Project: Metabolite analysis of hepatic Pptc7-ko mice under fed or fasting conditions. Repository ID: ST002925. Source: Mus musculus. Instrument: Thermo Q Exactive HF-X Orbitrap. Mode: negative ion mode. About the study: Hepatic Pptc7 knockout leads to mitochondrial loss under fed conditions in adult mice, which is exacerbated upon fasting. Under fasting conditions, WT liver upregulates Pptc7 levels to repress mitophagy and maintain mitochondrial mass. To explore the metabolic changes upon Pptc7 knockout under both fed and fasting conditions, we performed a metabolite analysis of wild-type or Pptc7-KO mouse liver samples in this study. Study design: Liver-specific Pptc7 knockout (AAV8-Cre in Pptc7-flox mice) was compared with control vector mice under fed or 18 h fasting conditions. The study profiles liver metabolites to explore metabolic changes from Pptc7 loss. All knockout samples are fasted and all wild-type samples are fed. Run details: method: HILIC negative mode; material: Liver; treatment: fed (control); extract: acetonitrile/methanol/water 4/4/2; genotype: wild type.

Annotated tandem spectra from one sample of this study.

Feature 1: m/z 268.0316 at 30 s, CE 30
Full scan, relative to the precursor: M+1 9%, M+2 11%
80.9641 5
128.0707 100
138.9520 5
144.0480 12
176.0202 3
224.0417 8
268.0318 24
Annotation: Best formula C8H15NO5S2 as [M-H]-; not identified further.
Fragment ions: 80.9641 = HO3S-; 128.0707 = C6H10NO2-; 138.9520 = C2H3O3S2-; 144.0480 = C6H10NOS-; 268.0318 = precursor

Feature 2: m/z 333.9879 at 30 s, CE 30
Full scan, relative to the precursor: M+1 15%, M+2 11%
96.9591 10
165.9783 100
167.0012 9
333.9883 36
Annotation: Likely formula C11H13NO5S3 ([M-H]-, ion C11H12NO5S3-). Class: Benzothiazoles. Confidence 0.97.
Fragment ions: 96.9591 = HO4S-; 165.9783 = C7H4NS2-; 167.0012 = C4H7O5S-; 333.9883 = precursor
Candidates for C11H13NO5S3 [M-H]-, with the chance of each: O=S(=O)(O)OCCOCCSc1nc2ccccc2s1 (in silico) 0.11; other 0.89

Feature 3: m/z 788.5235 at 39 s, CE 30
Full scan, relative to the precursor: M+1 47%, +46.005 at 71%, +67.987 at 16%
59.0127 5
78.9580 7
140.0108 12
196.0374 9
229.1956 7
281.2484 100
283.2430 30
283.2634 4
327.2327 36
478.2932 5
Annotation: phosphatidylethanolamine; PE 18:1_22:6; C45H76NO8P; [M-H]-.
Fragment ions: 59.0127 = C2H3O2-; 78.9580 = O3P-; 140.0108 = C2H7NO4P-; 196.0374 = C5H11NO5P-; 229.1956 = C17H25-; 478.2932 = C30H40NO4-

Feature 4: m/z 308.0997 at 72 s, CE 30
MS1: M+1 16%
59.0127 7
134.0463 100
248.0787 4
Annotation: Likely formula C12H15N5O5 ([M-H]-, ion C12H14N5O5-). Class: Purine nucleosides. Confidence 0.86.
Fragment ions: 59.0127 = C2H3O2-; 134.0463 = C5H4N5-
Candidates for C12H15N5O5 [M-H]-, with the chance of each: CC(=O)OCC1OC(n2cnc3c(N)ncnc32)C(O)C1O 0.37; CC(=O)OC1C(CO)OC(n2cnc3c(N)ncnc32)C1O 0.07; CC(=O)OC1C(O)C(CO)OC1n1cnc2c(N)ncnc21 0.05; other 0.51

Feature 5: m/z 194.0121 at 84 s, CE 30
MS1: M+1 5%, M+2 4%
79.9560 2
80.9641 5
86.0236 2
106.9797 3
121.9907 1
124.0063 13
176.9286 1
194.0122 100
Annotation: Likely formula C5H9NO5S ([M-H]-, ion C5H8NO5S-). Class: Organic sulfonic acids and derivatives. Confidence 0.93.
Fragment ions: 80.9641 = HO3S-; 86.0236 = C3H4NO2-; 106.9797 = C2H3O3S-; 121.9907 = C2H4NO3S-; 124.0063 = C2H6NO3S-; 194.0122 = precursor
Candidates for C5H9NO5S [M-H]-, with the chance of each: 2-(2-oxopropanoylamino)ethanesulfonic acid, CC(=O)C(=O)NCCS(=O)(=O)O (in silico) 0.22; other 0.78

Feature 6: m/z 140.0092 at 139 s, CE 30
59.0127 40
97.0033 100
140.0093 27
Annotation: Likely formula C4H3N3O3 ([M-H]-, ion C4H2N3O3-). Confidence 0.92.
Fragment ions: 97.0033 = C3HN2O2-; 140.0093 = precursor

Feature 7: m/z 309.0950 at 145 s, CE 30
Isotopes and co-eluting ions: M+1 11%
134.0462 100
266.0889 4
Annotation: Likely formula C11H14N6O5 ([M-H]-, ion C11H13N6O5-). Confidence 0.98.
Fragment ions: 134.0462 = C5H4N5-; 266.0889 = C10H12N5O4-

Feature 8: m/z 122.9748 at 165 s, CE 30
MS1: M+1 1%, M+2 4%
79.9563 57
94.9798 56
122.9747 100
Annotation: Likely formula C2H4O4S ([M-H]-, ion C2H3O4S-). Class: Organic sulfonic acids and derivatives. Confidence 1.00.
Fragment ions: 94.9798 = CH3O3S-; 122.9747 = precursor
Candidates for C2H4O4S [M-H]-, with the chance of each: Sulfoacetaldehyde, O=CCS(=O)(=O)O 0.39; oxirane-2-sulfonic acid, O=S(=O)(O)C1CO1 0.04; other 0.57
